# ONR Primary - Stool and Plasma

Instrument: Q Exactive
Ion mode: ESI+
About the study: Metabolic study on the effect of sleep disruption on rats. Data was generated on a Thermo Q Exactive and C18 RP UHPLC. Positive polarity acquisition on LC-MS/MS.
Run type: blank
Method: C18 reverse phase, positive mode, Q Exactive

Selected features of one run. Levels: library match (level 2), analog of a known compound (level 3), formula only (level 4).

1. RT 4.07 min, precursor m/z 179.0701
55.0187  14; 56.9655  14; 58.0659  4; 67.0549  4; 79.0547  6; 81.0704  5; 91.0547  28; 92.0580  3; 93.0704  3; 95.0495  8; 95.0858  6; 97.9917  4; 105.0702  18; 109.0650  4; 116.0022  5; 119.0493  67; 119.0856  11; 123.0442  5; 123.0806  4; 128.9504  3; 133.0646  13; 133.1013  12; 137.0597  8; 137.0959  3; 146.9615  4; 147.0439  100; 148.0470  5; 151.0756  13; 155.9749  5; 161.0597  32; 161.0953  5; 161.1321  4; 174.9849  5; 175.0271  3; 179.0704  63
[M+H]+ of Coniferyl aldehyde (C10H10O3); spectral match. COc1cc(C=CC=O)ccc1O. Class: Benzenoids / Phenols.
Assigned peaks: 55.0187 C3H3O+; 67.0549 C5H7+; 79.0547 C6H7+; 91.0547 C7H7+ benzyl/tropylium; 93.0704 C7H9+ loss of C3H2O3; 95.0495 C6H7O+ loss of C4H4O2; 95.0858 C7H11+ loss of C3O3; 105.0702 C8H9+ loss of C2H2O3; 109.0650 C7H9O+ loss of C3H2O2; 119.0493 C8H7O+ loss of C2H4O2; 123.0442 C7H7O2+ loss of C3H4O; 123.0806 C8H11O+ loss of C2O2; 133.0646 C9H9O+ loss of CH2O2; 137.0597 C8H9O2+ loss of C2H2O; 147.0439 C9H7O2+ coumaroyl acylium; 151.0756 C9H11O2+ loss of CO; 161.0597 C10H9O2+ loss of H2O; 179.0704 C10H11O3+ precursor

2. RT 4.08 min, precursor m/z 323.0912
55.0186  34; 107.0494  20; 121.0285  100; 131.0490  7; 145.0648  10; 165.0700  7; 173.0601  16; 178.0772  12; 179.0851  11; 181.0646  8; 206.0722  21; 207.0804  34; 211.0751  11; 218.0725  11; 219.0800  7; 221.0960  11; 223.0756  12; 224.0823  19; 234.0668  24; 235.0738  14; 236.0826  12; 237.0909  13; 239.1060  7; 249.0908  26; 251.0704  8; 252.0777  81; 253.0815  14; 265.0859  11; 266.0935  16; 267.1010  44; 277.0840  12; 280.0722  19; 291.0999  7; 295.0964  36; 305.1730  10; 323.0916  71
The ion is C19H15O5+.
Assigned peaks: 55.0186 C3H3O+; 107.0494 C7H7O+; 121.0285 C7H5O2+; 131.0490 C9H7O+; 145.0648 C10H9O+; 165.0700 C13H9+; 173.0601 C11H9O2+; 178.0772 C14H10+•; 179.0851 C14H11+; 181.0646 C13H9O+; 206.0722 C15H10O+•; 207.0804 C15H11O+; 211.0751 C14H11O2+; 218.0725 C16H10O+•; 219.0800 C16H11O+; 221.0960 C16H13O+; 223.0756 C15H11O2+; 237.0909 C16H13O2+ loss of C3H2O3; 249.0908 C17H13O2+ loss of C2H2O3; 251.0704 C16H11O3+ loss of C3H4O2; 252.0777 C16H12O3+•; 265.0859 C17H13O3+ loss of C2H2O2; 266.0935 C17H14O3+•; 295.0964 C18H15O4+ loss of CO; 323.0916 C19H15O5+ precursor

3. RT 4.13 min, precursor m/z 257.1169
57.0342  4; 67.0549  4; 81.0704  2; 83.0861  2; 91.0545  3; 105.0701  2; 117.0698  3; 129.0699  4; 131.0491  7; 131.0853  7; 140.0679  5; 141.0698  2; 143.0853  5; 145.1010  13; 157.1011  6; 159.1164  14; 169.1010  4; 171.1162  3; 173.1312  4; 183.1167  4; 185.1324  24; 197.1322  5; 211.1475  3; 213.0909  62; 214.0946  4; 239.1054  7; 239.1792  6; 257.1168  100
The ion is C16H17O3+.
Assigned peaks: 57.0342 C3H5O+; 67.0549 C5H7+; 91.0545 C7H7+; 117.0698 C9H9+; 129.0699 C10H9+; 131.0491 C9H7O+; 131.0853 C10H11+; 143.0853 C11H11+; 145.1010 C11H13+; 157.1011 C12H13+; 159.1164 C12H15+ loss of C4H2O3; 169.1010 C13H13+ loss of C3H4O3; 171.1162 C13H15+ loss of C3H2O3; 183.1167 C14H15+ loss of C2H2O3; 185.1324 C14H17+ loss of C2O3; 213.0909 C14H13O2+ loss of C2H4O; 257.1168 C16H17O3+ precursor

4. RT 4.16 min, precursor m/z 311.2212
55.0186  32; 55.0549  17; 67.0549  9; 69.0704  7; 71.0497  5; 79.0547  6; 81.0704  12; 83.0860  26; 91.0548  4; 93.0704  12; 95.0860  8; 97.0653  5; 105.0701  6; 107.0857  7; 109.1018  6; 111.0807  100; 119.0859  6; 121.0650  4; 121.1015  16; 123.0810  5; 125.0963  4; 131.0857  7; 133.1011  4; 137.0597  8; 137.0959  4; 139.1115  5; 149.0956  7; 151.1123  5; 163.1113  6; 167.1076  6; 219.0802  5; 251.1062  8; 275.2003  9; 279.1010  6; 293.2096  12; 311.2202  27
The ion is C18H31O4+.
Assigned peaks: 55.0186 C3H3O+; 55.0549 C4H7+; 67.0549 C5H7+; 69.0704 C5H9+; 71.0497 C4H7O+; 79.0547 C6H7+; 81.0704 C6H9+; 83.0860 C6H11+; 91.0548 C7H7+; 93.0704 C7H9+; 95.0860 C7H11+; 97.0653 C6H9O+; 105.0701 C8H9+; 107.0857 C8H11+; 109.1018 C8H13+; 111.0807 C7H11O+; 119.0859 C9H11+; 121.1015 C9H13+; 123.0810 C8H11O+; 131.0857 C10H11+; 137.0597 C8H9O2+; 137.0959 C9H13O+; 139.1115 C9H15O+; 149.0956 C10H13O+; 151.1123 C10H15O+; 163.1113 C11H15O+; 167.1076 C10H15O2+; 275.2003 C18H27O2+ loss of 2 H2O; 311.2202 C18H31O4+ precursor

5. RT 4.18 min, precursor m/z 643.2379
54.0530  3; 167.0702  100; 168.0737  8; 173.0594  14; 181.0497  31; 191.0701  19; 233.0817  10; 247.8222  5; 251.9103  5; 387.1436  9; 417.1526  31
C33H39O13+; most likely C33H38O13 as [M+H]+. No structure assigned. Likely class: Furanoid lignans.
Assigned peaks: 167.0702 C9H11O3+; 173.0594 C11H9O2+; 181.0497 C9H9O4+; 191.0701 C11H11O3+; 233.0817 C13H13O4+; 387.1436 C21H23O7+
